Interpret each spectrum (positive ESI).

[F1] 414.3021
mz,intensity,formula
119.0861,28,C9H11+
133.1019,7,C10H13+
138.0554,24,C7H8NO2+
145.1014,4,C11H13+
147.1172,4,C11H15+
149.1332,4,C11H17+
159.1176,6,C12H15+
161.1331,5,C12H17+
189.1646,43,C14H21+
190.1680,7,
194.1184,100,C11H16NO2+
195.1216,13,
208.1341,8,C12H18NO2+
210.1136,4,
215.1803,20,C16H23+ (C10H17NO3 lost)
216.1835,3,
233.1909,5,C16H25O+ (C10H15NO2 lost)
396.2917,6,C26H38NO2+ (H2O lost)
414.3020,4,C26H40NO3+ precursor
What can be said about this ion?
Ion formula probably C26H40NO3+. tR 521 s.

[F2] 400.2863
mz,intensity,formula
137.0600,10,
152.1075,4,
180.1027,100,C10H14NO2+
181.1061,10,
194.1175,9,C11H16NO2+
235.2054,3,
246.1496,3,
354.2808,45,C24H36NO+ (CH2O2 lost)
355.2827,13,
372.2912,7,C24H38NO2+ (CO lost)
382.2757,4,C25H36NO2+ (H2O lost)
384.2906,4,
400.2858,13,C25H38NO3+ precursor
Which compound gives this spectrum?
Ion formula probably C25H38NO3+. tR 514 s.

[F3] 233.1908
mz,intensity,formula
93.0684,10,
105.0704,17,C8H9+ (C8H16O lost)
107.0854,15,C8H11+ (C8H14O lost)
109.1036,9,
119.0856,100,C9H11+ (C7H14O lost)
120.0900,13,
121.1019,11,C9H13+ (C7H12O lost)
131.0866,15,C10H11+ (C6H14O lost)
133.1020,46,C10H13+ (C6H12O lost)
135.1175,16,C10H15+ (C6H10O lost)
145.1009,46,C11H13+ (C5H12O lost)
147.1181,29,C11H15+ (C5H10O lost)
149.1337,17,C11H17+ (C5H8O lost)
159.1169,58,C12H15+ (C4H10O lost)
160.1250,12,C12H16+•
173.1334,19,C13H17+ (C3H8O lost)
177.1291,12,
189.1641,29,C14H21+ (C2H4O lost)
191.1805,18,C14H23+ (C2H2O lost)
200.1559,14,C15H20+•
215.1799,41,C16H23+ (H2O lost)
233.1888,20,C16H25O+ precursor
Annotation?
The ion is C16H25O+. tR 522 s.

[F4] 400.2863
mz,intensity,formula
119.0860,20,C9H11+
121.1016,4,C9H13+
133.1014,10,C10H13+
145.1018,5,C11H13+
147.1172,6,C11H15+
149.0967,8,C10H13O+
149.1335,5,C11H17+
152.1078,5,C9H14NO+
159.1174,7,C12H15+
161.1328,4,C12H17+
180.1027,100,C10H14NO2+
181.1059,11,
189.1647,35,C14H21+
190.1677,6,
194.1184,8,C11H16NO2+
206.1185,18,C12H16NO2+ (C13H22O lost)
215.1805,21,C16H23+ (C9H15NO3 lost)
233.1907,9,C16H25O+ (C9H13NO2 lost)
258.1502,5,C16H20NO2+ (C9H18O lost)
382.2755,24,C25H36NO2+ (H2O lost)
383.2791,7,
400.2858,11,C25H38NO3+ precursor
What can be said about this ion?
Ion formula probably C25H38NO3+. tR 505 s.

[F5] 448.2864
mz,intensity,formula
109.1020,7,C8H13+
137.0602,7,
149.1338,9,C11H17+
182.0972,12,C13H12N+
189.1647,13,C14H21+
194.1178,13,C11H16NO2+
215.1785,11,
216.1025,7,C13H14NO2+
228.1026,100,C14H14NO2+
229.1049,18,
242.1189,8,C15H16NO2+
244.0978,7,C14H14NO3+
254.1181,19,C16H16NO2+ (C13H22O lost)
268.1341,19,C17H18NO2+ (C12H20O lost)
292.1351,12,C19H18NO2+ (C10H20O lost)
294.1506,8,C19H20NO2+ (C10H18O lost)
306.1497,12,C20H20NO2+ (C9H18O lost)
310.1439,12,C19H20NO3+ (C10H18 lost)
402.2809,7,C28H36NO+ (CH2O2 lost)
414.2485,7,
430.2762,12,C29H36NO2+ (H2O lost)
448.2865,35,C29H38NO3+ precursor
Identity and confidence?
Ion formula probably C29H38NO3+. tR 497 s.

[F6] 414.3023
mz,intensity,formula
95.0865,5,C7H11+
119.0857,5,C9H11+
137.0615,7,
137.1313,5,
138.0551,15,C7H8NO2+
180.1034,5,C10H14NO2+
189.1655,11,
194.1183,100,C11H16NO2+
195.1220,11,
208.1321,5,
212.0749,5,
215.1801,4,C16H23+ (C10H17NO3 lost)
234.1503,5,C14H20NO2+ (C12H20O lost)
278.1223,10,
300.2325,8,C20H30NO+ (C6H10O2 lost)
368.2962,51,C25H38NO+ (CH2O2 lost)
369.2973,15,
386.3071,14,C25H40NO2+ (CO lost)
387.3104,5,
396.2938,6,
398.3053,4,
414.3022,33,C26H40NO3+ precursor
Annotation?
The ion is C26H40NO3+. tR 531 s.

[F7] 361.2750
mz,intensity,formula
115.0546,5,C9H7+
117.0706,18,C9H9+
137.0601,27,
145.0652,100,C10H9O+
146.0689,12,
162.0682,25,C10H10O2+•
163.0745,5,
175.0757,5,C11H11O2+ (C12H26O lost)
177.0915,93,C11H13O2+ (C12H24O lost)
178.0946,9,
Best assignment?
The ion is C23H37O3+. Class: Phenols. tR 484 s.

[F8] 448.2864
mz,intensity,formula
119.0861,33,C9H11+
120.0895,3,
133.1013,8,C10H13+
145.1016,5,C11H13+
147.1176,5,C11H15+
149.0969,4,
149.1334,5,C11H17+
159.1176,8,C12H15+
161.1335,6,C12H17+
182.0972,5,C13H12N+
189.1645,55,C14H21+
190.1681,9,
191.1796,4,C14H23+
215.1802,24,C16H23+
216.1837,5,
228.1026,100,C14H14NO2+
229.1055,17,
233.1907,7,C16H25O+
242.1179,8,C15H16NO2+
254.1190,4,
430.2763,9,C29H36NO2+ (H2O lost)
448.2862,6,C29H38NO3+ precursor
What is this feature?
Ion formula probably C29H38NO3+. tR 510 s.

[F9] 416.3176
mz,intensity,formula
109.1019,4,
135.1178,3,
138.0555,15,C7H8NO2+
148.1132,4,C10H14N+
191.1796,5,C14H23+
194.1184,100,C11H16NO2+
195.1219,13,
208.1345,11,C12H18NO2+
234.1492,3,
235.2064,5,C16H27O+ (C10H15NO2 lost)
260.1654,7,C16H22NO2+ (C10H20O lost)
300.2328,4,C20H30NO+ (C6H12O2 lost)
368.2965,25,C25H38NO+ (CH4O2 lost)
369.2997,7,
386.3078,5,C25H40NO2+ (CH2O lost)
398.3072,10,C26H40NO2+ (H2O lost)
399.3092,3,
414.3026,9,
416.3169,11,C26H42NO3+ precursor
Which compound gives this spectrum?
The ion is C26H42NO3+. tR 528 s.

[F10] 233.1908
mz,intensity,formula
91.0570,11,
95.0859,12,C7H11+ (C9H14O lost)
105.0706,24,C8H9+ (C8H16O lost)
107.0854,23,C8H11+ (C8H14O lost)
117.0701,19,C9H9+ (C7H16O lost)
119.0858,100,C9H11+ (C7H14O lost)
121.1001,25,
131.0852,29,C10H11+ (C6H14O lost)
133.1019,47,C10H13+ (C6H12O lost)
135.1191,16,
145.1024,72,C11H13+ (C5H12O lost)
147.1159,26,
149.1316,15,
159.1180,59,C12H15+ (C4H10O lost)
173.1342,25,
175.1494,12,C13H19+ (C3H6O lost)
189.1638,54,C14H21+ (C2H4O lost)
190.1701,12,
191.1772,12,
200.1566,15,C15H20+•
215.1800,70,C16H23+ (H2O lost)
233.1886,12,C16H25O+ precursor
Which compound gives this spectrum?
The ion is C16H25O+. tR 506 s.

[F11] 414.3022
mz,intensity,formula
109.1021,4,C8H13+
119.0863,4,C9H11+
133.0323,4,
138.0555,21,C7H8NO2+
159.1175,4,C12H15+
189.1646,7,C14H21+
194.1183,100,C11H16NO2+
195.1214,14,
208.1335,8,C12H18NO2+
215.1804,15,C16H23+ (C10H17NO3 lost)
220.1340,4,
272.1648,4,
276.1064,6,
290.1220,22,
291.1268,4,
300.2337,6,C20H30NO+ (C6H10O2 lost)
304.1375,5,
368.2965,36,C25H38NO+ (CH2O2 lost)
369.2992,11,
386.3064,10,C25H40NO2+ (CO lost)
396.2909,13,C26H38NO2+ (H2O lost)
414.3015,20,C26H40NO3+ precursor
Identity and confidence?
The ion is C26H40NO3+. tR 497 s.

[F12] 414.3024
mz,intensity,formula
95.0865,4,
109.1032,4,
119.0860,5,C9H11+
137.0599,13,
138.0564,14,
189.1645,8,C14H21+
191.1798,5,C14H23+
194.1183,100,C11H16NO2+
195.1196,9,
208.1355,9,
215.1814,4,
234.1513,3,
235.2068,4,
260.1648,4,
278.1220,5,
300.2350,5,
368.2961,28,C25H38NO+ (CH2O2 lost)
369.2999,9,
386.3061,7,C25H40NO2+ (CO lost)
396.2921,4,C26H38NO2+ (H2O lost)
398.3044,7,
414.3024,19,C26H40NO3+ precursor
What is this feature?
The ion is C26H40NO3+. tR 530 s.

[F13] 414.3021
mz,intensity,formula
119.0860,4,C9H11+
138.0560,21,C7H8NO2+
148.1133,3,
189.1641,7,C14H21+
194.1184,100,C11H16NO2+
195.1218,14,
208.1339,10,C12H18NO2+
215.1805,8,C16H23+ (C10H17NO3 lost)
220.1344,4,C13H18NO2+ (C13H22O lost)
233.1908,3,
234.1490,3,
290.1218,6,
300.2330,6,C20H30NO+ (C6H10O2 lost)
368.2963,43,C25H38NO+ (CH2O2 lost)
369.2995,12,
386.3070,12,C25H40NO2+ (CO lost)
387.3095,3,
396.2908,11,C26H38NO2+ (H2O lost)
397.2946,3,
414.3016,23,C26H40NO3+ precursor
What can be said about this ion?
The ion is C26H40NO3+. tR 496 s.

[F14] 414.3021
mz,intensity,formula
133.1014,6,C10H13+
138.0554,25,C7H8NO2+
149.1327,9,C11H17+
182.1182,6,C10H16NO2+
189.1642,9,C14H21+
194.1182,100,C11H16NO2+
195.1219,14,
207.1752,6,C14H23O+
208.1339,7,C12H18NO2+
210.1133,10,C11H16NO3+
215.1801,10,C16H23+ (C10H17NO3 lost)
220.1337,25,C13H18NO2+ (C13H22O lost)
234.1497,26,C14H20NO2+ (C12H20O lost)
248.1652,6,C15H22NO2+ (C11H18O lost)
258.1496,14,C16H20NO2+ (C10H20O lost)
260.1651,9,C16H22NO2+ (C10H18O lost)
272.1655,15,C17H22NO2+ (C9H18O lost)
276.1602,14,C16H22NO3+ (C10H18 lost)
290.1760,8,C17H24NO3+ (C9H16 lost)
368.2966,6,C25H38NO+ (CH2O2 lost)
396.2913,16,C26H38NO2+ (H2O lost)
414.3018,33,C26H40NO3+ precursor
Best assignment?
The ion is C26H40NO3+. tR 508 s.

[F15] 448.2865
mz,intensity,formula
133.1016,6,C10H13+
149.1328,8,C11H17+
182.0967,10,C13H12N+
189.1645,10,C14H21+
207.1756,6,C14H23O+
215.1799,10,C16H23+
216.1025,7,C13H14NO2+
228.1025,100,C14H14NO2+
229.1055,17,
242.1179,8,C15H16NO2+
244.0973,9,C14H14NO3+
254.1185,26,C16H16NO2+ (C13H22O lost)
268.1336,22,C17H18NO2+ (C12H20O lost)
282.1497,6,C18H20NO2+ (C11H18O lost)
292.1342,14,C19H18NO2+ (C10H20O lost)
294.1492,7,C19H20NO2+ (C10H18O lost)
306.1497,13,C20H20NO2+ (C9H18O lost)
310.1441,13,C19H20NO3+ (C10H18 lost)
324.1605,7,C20H22NO3+ (C9H16 lost)
430.2757,16,C29H36NO2+ (H2O lost)
431.2792,6,
448.2860,36,C29H38NO3+ precursor
Which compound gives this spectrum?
Ion formula probably C29H38NO3+. tR 496 s.

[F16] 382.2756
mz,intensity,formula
109.1019,6,C8H13+
119.0861,5,C9H11+
121.1009,4,
123.1163,4,
131.0861,6,C10H11+
133.1020,7,C10H13+
145.1018,13,C11H13+
147.1173,7,C11H15+
159.1174,15,C12H15+
173.1335,9,C13H17+
180.1024,18,C10H14NO2+
189.1643,5,C14H21+ (C11H15NO2 lost)
215.1799,100,C16H23+ (C9H13NO2 lost)
216.1840,14,
244.1333,14,C15H18NO2+ (C10H18 lost)
245.1381,4,
246.1499,5,C15H20NO2+ (C10H16 lost)
258.1491,37,C16H20NO2+ (C9H16 lost)
259.1538,10,
260.1639,4,
272.1649,17,C17H22NO2+ (C8H14 lost)
382.2758,65,C25H36NO2+ precursor
Identity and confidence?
Ion formula probably C25H36NO2+. tR 507 s.

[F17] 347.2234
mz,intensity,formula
85.1024,4,
95.0868,7,C7H11+
117.0343,8,C8H5O+
137.0602,16,
143.0498,10,C10H7O+
145.0290,50,C9H5O2+
145.0653,3,
146.0328,5,
149.0605,7,C9H9O2+ (C12H22O2 lost)
155.1439,7,C10H19O+ (C11H12O3 lost)
171.0448,4,
175.0757,5,C11H11O2+ (C10H20O2 lost)
177.0554,100,C10H9O3+ (C11H22O lost)
178.0584,9,
197.1544,12,C12H21O2+ (C9H10O2 lost)
203.0706,8,C12H11O3+ (C9H20O lost)
297.1860,6,C20H25O2+ (CH6O2 lost)
329.2119,11,C21H29O3+ (H2O lost)
347.2229,31,C21H31O4+ precursor
What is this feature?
Ion C21H31O4+, likely [M+H]+ of C21H30O4; structure open. tR 513 s.
Chance of each structure for C21H30O4 [M+H]+: CCCCCCCCCC(=O)C=C(O)C=Cc1ccc(O)c(OC)c1 (0.58) | something else (0.42)

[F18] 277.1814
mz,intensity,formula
115.0505,8,
117.0701,34,C9H9+ (C8H16O3 lost)
137.0591,41,
145.0653,100,C10H9O+ (C7H16O2 lost)
146.0695,10,
149.0264,6,
162.0689,21,C10H10O2+•
177.0921,80,C11H13O2+ (C6H12O lost)
178.0968,7,
What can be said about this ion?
[M+H-H2O]+, C17H26O4, CCCCCC(O)CC(=O)CCc1ccc(O)c(OC)c1, 6-Gingerol [level 2] No standard was run, so an isomer is possible. (Phenols). tR 503 s.

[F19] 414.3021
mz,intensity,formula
133.1003,5,
138.0555,17,C7H8NO2+
149.1330,7,C11H17+
189.1643,8,C14H21+
194.1183,100,C11H16NO2+
195.1217,11,
207.1750,5,C14H23O+
208.1339,8,C12H18NO2+
210.1134,7,C11H16NO3+
215.1801,9,C16H23+ (C10H17NO3 lost)
220.1343,19,C13H18NO2+ (C13H22O lost)
234.1499,20,C14H20NO2+ (C12H20O lost)
248.1643,6,C15H22NO2+ (C11H18O lost)
258.1493,10,C16H20NO2+ (C10H20O lost)
260.1652,7,C16H22NO2+ (C10H18O lost)
272.1648,13,C17H22NO2+ (C9H18O lost)
276.1608,10,C16H22NO3+ (C10H18 lost)
290.1750,6,C17H24NO3+ (C9H16 lost)
368.2954,8,C25H38NO+ (CH2O2 lost)
386.3059,5,C25H40NO2+ (CO lost)
396.2916,13,C26H38NO2+ (H2O lost)
414.3017,27,C26H40NO3+ precursor
What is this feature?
The ion is C26H40NO3+. tR 510 s.

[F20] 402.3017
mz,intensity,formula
109.1023,4,
135.1173,4,C10H15+
137.0602,9,
152.1078,4,
163.0758,3,
180.1025,100,C10H14NO2+
181.1058,11,
191.1801,7,C14H23+
194.1177,10,C11H16NO2+
220.1340,3,
235.2060,6,C16H27O+ (C9H13NO2 lost)
246.1494,9,C15H20NO2+ (C10H20O lost)
260.1652,3,
354.2809,11,C24H36NO+ (CH4O2 lost)
384.2911,13,C25H38NO2+ (H2O lost)
385.2953,4,
400.2856,5,
402.3017,15,C25H40NO3+ precursor
What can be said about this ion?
The ion is C25H40NO3+. tR 512 s.

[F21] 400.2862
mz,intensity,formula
119.0861,29,C9H11+
133.1016,7,C10H13+
145.1016,4,
147.1172,4,
149.1330,4,
152.1077,5,C9H14NO+
159.1174,6,C12H15+
161.1331,4,C12H17+
180.1026,100,C10H14NO2+
181.1057,11,
189.1645,42,C14H21+
190.1682,6,
194.1184,8,C11H16NO2+
196.0978,3,
215.1801,18,C16H23+ (C9H15NO3 lost)
233.1908,4,
382.2758,4,C25H36NO2+ (H2O lost)
What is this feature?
Ion formula probably C25H38NO3+. tR 507 s.

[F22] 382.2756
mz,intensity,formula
105.0704,3,
109.1016,3,
119.0859,5,C9H11+
131.0863,5,C10H11+
133.1011,9,C10H13+
145.1022,13,C11H13+
147.1175,7,C11H15+
159.1172,15,C12H15+
173.1329,9,C13H17+
180.1024,17,C10H14NO2+
189.1648,5,C14H21+ (C11H15NO2 lost)
206.1176,4,
215.1799,100,C16H23+ (C9H13NO2 lost)
216.1835,14,
220.1331,4,C13H18NO2+ (C12H18 lost)
244.1337,13,C15H18NO2+ (C10H18 lost)
246.1488,6,C15H20NO2+ (C10H16 lost)
258.1495,33,C16H20NO2+ (C9H16 lost)
259.1537,9,
260.1642,4,C16H22NO2+ (C9H14 lost)
272.1656,17,C17H22NO2+ (C8H14 lost)
382.2754,76,C25H36NO2+ precursor
What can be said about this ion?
Ion formula probably C25H36NO2+. tR 506 s.

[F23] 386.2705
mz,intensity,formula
119.0858,34,C9H11+
121.1005,10,C9H13+
133.1009,14,C10H13+
138.0552,26,C7H8NO2+
145.1002,8,
147.1189,10,
149.0959,18,C10H13O+
159.1154,14,
161.1328,8,C12H17+
166.0864,100,C9H12NO2+
167.0912,10,
180.1027,14,C10H14NO2+
189.1646,62,C14H21+ (C10H15NO3 lost)
192.1030,20,C11H14NO2+ (C13H22O lost)
215.1803,29,C16H23+ (C8H13NO3 lost)
230.1185,9,C14H16NO2+ (C10H20O lost)
233.1904,15,C16H25O+ (C8H11NO2 lost)
244.1343,13,C15H18NO2+ (C9H18O lost)
258.1487,10,C16H20NO2+ (C8H16O lost)
368.2610,78,C24H34NO2+ (H2O lost)
369.2613,19,
386.2707,15,C24H36NO3+ precursor
What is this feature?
The ion is C24H36NO3+. tR 514 s.

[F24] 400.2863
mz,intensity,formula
119.0858,5,C9H11+
133.1014,5,C10H13+
149.1327,7,C11H17+
152.1079,6,C9H14NO+
180.1025,100,C10H14NO2+
181.1058,12,
189.1644,7,C14H21+
194.1183,7,C11H16NO2+
196.0977,9,C10H14NO3+
206.1182,21,C12H16NO2+ (C13H22O lost)
215.1797,8,C16H23+ (C9H15NO3 lost)
220.1338,23,C13H18NO2+ (C12H20O lost)
234.1496,6,C14H20NO2+ (C11H18O lost)
244.1343,12,C15H18NO2+ (C10H20O lost)
246.1491,7,C15H20NO2+ (C10H18O lost)
258.1496,13,C16H20NO2+ (C9H18O lost)
262.1442,11,C15H20NO3+ (C10H18 lost)
272.1652,5,C17H22NO2+ (C8H16O lost)
276.1602,7,C16H22NO3+ (C9H16 lost)
354.2801,5,C24H36NO+ (CH2O2 lost)
382.2755,12,C25H36NO2+ (H2O lost)
400.2859,23,C25H38NO3+ precursor
Identity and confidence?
Ion formula probably C25H38NO3+. tR 494 s.

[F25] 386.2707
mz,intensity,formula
119.0860,23,C9H11+
133.1011,8,C10H13+
135.1174,3,
138.0560,25,C7H8NO2+
145.1009,5,C11H13+
147.1172,6,C11H15+
149.1323,5,C11H17+
159.1171,6,C12H15+
161.1322,5,C12H17+
166.0867,100,C9H12NO2+
167.0895,10,
180.1022,9,C10H14NO2+
182.0810,4,C9H12NO3+
189.1646,36,C14H21+ (C10H15NO3 lost)
190.1674,7,
191.1793,4,
192.1007,5,
215.1797,16,C16H23+ (C8H13NO3 lost)
244.1353,5,
368.2600,21,C24H34NO2+ (H2O lost)
369.2615,5,
386.2698,6,C24H36NO3+ precursor
What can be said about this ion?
The ion is C24H36NO3+. tR 515 s.

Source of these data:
Source given for the study: food metagenome
Instrument: maXis
Preparation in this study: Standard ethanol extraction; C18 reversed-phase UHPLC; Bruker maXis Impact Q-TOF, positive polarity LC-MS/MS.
Method: C18 RP-UHPLC, positive mode LC-MS/MS, Bruker maXis Impact
Material: raw ginger
Extract: ethanol
Study: GFOP - Food - Plate2 fruit vegetable
Keywords: Global FoodOmics, GFOP, Food, fruit, vegetable, microbiome
